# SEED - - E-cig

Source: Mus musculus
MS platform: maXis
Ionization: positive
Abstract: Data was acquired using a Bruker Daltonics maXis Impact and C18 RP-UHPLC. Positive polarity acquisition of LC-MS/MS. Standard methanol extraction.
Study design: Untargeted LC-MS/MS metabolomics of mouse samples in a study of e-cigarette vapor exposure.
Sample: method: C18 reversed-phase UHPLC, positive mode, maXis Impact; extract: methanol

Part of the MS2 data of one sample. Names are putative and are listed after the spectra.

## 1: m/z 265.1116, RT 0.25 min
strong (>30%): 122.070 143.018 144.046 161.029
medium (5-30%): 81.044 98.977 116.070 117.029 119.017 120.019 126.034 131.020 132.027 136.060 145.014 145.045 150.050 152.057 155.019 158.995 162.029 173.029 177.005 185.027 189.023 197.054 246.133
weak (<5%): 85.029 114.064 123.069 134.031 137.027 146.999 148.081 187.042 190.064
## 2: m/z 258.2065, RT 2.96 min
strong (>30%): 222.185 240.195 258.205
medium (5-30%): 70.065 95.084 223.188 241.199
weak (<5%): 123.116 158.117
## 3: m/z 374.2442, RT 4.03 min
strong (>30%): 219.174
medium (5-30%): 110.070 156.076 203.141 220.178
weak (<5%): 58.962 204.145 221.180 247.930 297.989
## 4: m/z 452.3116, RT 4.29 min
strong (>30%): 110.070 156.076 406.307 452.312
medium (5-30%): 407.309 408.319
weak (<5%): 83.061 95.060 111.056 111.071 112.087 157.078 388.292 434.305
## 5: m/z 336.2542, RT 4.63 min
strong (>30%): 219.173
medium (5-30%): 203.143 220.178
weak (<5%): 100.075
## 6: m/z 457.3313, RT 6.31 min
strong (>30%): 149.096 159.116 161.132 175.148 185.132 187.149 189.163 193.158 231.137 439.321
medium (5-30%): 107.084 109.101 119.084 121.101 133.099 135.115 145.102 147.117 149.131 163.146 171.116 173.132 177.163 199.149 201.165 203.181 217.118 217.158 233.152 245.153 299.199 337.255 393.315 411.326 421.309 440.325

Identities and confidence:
1 (265.1116): The ion is C12H17N4OS+. Likely class: Diazines.
2 (258.2065): Likely formula C14H27NO3 ([M+H]+, ion C14H28NO3+). Confidence 0.95.
Ranked candidates for C14H27NO3 [M+H]+: CC1NC(CCCCCCCC(=O)O)CCC1O 0.21; other 0.79
3 (374.2442): Assigned ions: 219.174 C15H23O+, 156.076 C6H10N3O2+, 110.070 C5H8N3+. Likely formula C21H31N3O3 ([M+H]+, ion C21H32N3O3+). Likely class: Carboxylic acids and derivatives. Confidence 0.96.
Ranked candidates for C21H31N3O3 [M+H]+: CC(C)(C)c1cc(CNC(Cc2cnc[nH]2)C(=O)O)cc(C(C)(C)C)c1O (in silico) 0.20; other 0.80
4 (452.3116): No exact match. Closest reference: FA 18:2 amide of histidine ([M+H]+ 418.3064), shifted by +34.0055 (+H2O2). (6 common, 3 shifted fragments) Ion C24H42N3O5+, neutral C24H41N3O5. Probably two hydroxyls across a double bond; the site is not known. Treat the relationship as a lead only.
5 (336.2542): The ion is C20H34NO3+.
6 (457.3313): Likely formula C29H44O4 ([M+H]+, ion C29H45O4+).
Ranked candidates for C29H44O4 [M+H]+: 30-Norhederagenin, C=C1CCC2(C(=O)O)CCC3(C)C(=CCC4C5(C)CCC(O)C(C)(CO)C5CCC43C)C2C1 0.15; CC(C)=CCCC1=C2C(CC3(C)C2CC(O)C2C4(C)CCC(O)C(C)C4CCC23C)OC1=O 0.10; other 0.75
